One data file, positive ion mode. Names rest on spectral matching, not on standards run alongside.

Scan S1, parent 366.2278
139.112 (10) = C9H15O+
161.096 (16) = C11H13O+
163.112 (13) = C11H15O+
267.174 (11) = C19H23O+ (CH9NO4 lost)
269.189 (24) = C19H25O+ (CH7NO4 lost)
285.185 (29) = C19H25O2+ (CH7NO3 lost)
287.200 (73) = C19H27O2+ (CH5NO3 lost)
288.204 (15)
303.195 (18) = C19H27O3+ (CH5NO2 lost)
305.211 (100) = C19H29O3+ (CH3NO2 lost)
306.214 (21)
313.180 (13) = C20H25O3+ (2 H2O + NH3 lost)
331.192 (12)
349.202 (18) = C20H29O5+ (NH3 lost)
ID: Ion formula C20H32NO5+; adduct and structure open. Retention time: 2.7 min.

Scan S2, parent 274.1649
73.028 (39) = C3H5O2+
86.096 (69)
101.060 (39) = C5H9O2+
102.055 (34)
111.044 (39) = C6H7O2+
111.080 (54) = C7H11O+
113.060 (69) = C6H9O2+
146.118 (37)
193.122 (100) = C12H17O2+ (CH7NO3 lost)
211.133 (68) = C12H19O3+ (CH5NO2 lost)
221.117 (62) = C13H17O3+ (2 H2O + NH3 lost)
229.133 (47)
239.127 (95) = C13H19O4+ (H2O + NH3 lost)
274.168 (65)
ID: Ion formula C13H24NO5+; adduct and structure open. Retention time: 2.5 min.

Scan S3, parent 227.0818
86.060 (6)
163.940 (2)
185.071 (27) = C11H9N2O+ (C2H2O lost)
186.074 (3)
213.066 (100) = C12H9N2O2+ (CH2 lost)
214.069 (13)
227.081 (19) = C13H11N2O2+ precursor
ID: C13H11N2O2+; most likely C13H10N2O2 as [M+H]+. No structure assigned. Retention time: 2.9 min.
Chance of each structure for C13H10N2O2 [M+H]+: 30% methyl 9H-pyrido[3,4-b]indole-3-carboxylate, COC(=O)c1cc2c(cn1)[nH]c1ccccc12; 22% COC(=O)c1nccc2c1[nH]c1ccccc12; 48% not listed

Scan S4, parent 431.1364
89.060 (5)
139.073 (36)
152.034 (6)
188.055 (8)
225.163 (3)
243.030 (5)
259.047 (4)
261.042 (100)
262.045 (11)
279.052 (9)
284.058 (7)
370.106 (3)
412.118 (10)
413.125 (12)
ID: Unknown. Retention time: 2.8 min.

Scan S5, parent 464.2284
84.045 (27)
100.039 (32)
102.055 (47)
139.073 (32)
144.066 (29)
152.034 (49) = C7H6NO3+
159.117 (36)
170.045 (43) = C7H8NO4+
188.055 (100) = C7H10NO5+
241.159 (39) = C17H21O+
259.169 (28) = C17H23O2+
336.049 (35)
446.217 (32) = C24H32NO7+ (H2O lost)
464.228 (34) = C24H34NO8+ precursor
ID: Ion formula C24H34NO8+; adduct and structure open. Retention time: 2.5 min.

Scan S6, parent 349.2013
95.086 (18) = C7H11+
121.101 (19) = C9H13+
147.080 (20) = C10H11O+
161.096 (31) = C11H13O+
163.112 (26) = C11H15O+
197.132 (19) = C15H17+
267.174 (22) = C19H23O+ (CH6O4 lost)
269.190 (29) = C19H25O+ (CH4O4 lost)
285.185 (27) = C19H25O2+ (CH2O2 + H2O lost)
287.200 (100) = C19H27O2+ (CH2O3 lost)
288.204 (20)
303.196 (19) = C19H27O3+ (CH2O2 lost)
305.211 (84) = C19H29O3+ (CO2 lost)
306.215 (17)
ID: Ion formula C20H29O5+; adduct and structure open. Co-elutes with S1, which gives this ion as a fragment: possibly formed in the source. Retention time: 2.7 min.

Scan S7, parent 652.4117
87.044 (15) = C4H7O2+
89.060 (100) = C4H9O2+
90.063 (3)
131.070 (3) = C6H11O3+
133.086 (55) = C6H13O3+
134.090 (3)
177.113 (9) = C8H17O4+
ID: Level 3: C28H58O15 | [M+NH4]+ | HO-PEG14-OH or isomer | OCCOCCOCCOCCOCCOCCOCCOCCOCCOCCOCCOCCOCCOCCO. Retention time: 2.5 min.

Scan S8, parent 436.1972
161.133 (7)
170.045 (8) = C7H8NO4+
185.133 (7) = C14H17+
188.055 (10) = C7H10NO5+
213.128 (6) = C15H17O+
231.138 (7) = C15H19O2+
346.165 (10) = C19H24NO5+ (C3H6O3 lost)
374.160 (8) = C20H24NO6+ (C2H6O2 lost)
390.191 (14) = C21H28NO6+ (CH2O2 lost)
392.170 (90) = C20H26NO7+ (C2H4O lost)
393.174 (18)
418.186 (7) = C22H28NO7+ (H2O lost)
420.201 (12)
436.196 (100) = C22H30NO8+ precursor
ID: Ion formula C22H30NO8+; adduct and structure open. Retention time: 2.9 min.

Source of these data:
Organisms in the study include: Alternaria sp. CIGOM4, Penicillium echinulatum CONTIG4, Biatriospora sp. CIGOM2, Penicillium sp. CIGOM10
Acquired on: Q Exactive Plus
Study design: Fungal strains from deep-sea sediments of the Gulf of Mexico were grown on rice medium under different temperature and light conditions (OSMAC) to explore chemical diversity and antimicrobial potential. Extracts were profiled by LC-MS/MS and molecular networking.
Extract: methanol-chloroform 1:1, defatted with hexane
Material: fungal solid rice culture extract
Dataset: SELECTED DEEP SEA SEDIMENT FUNGI CIGOM 20211012
MassIVE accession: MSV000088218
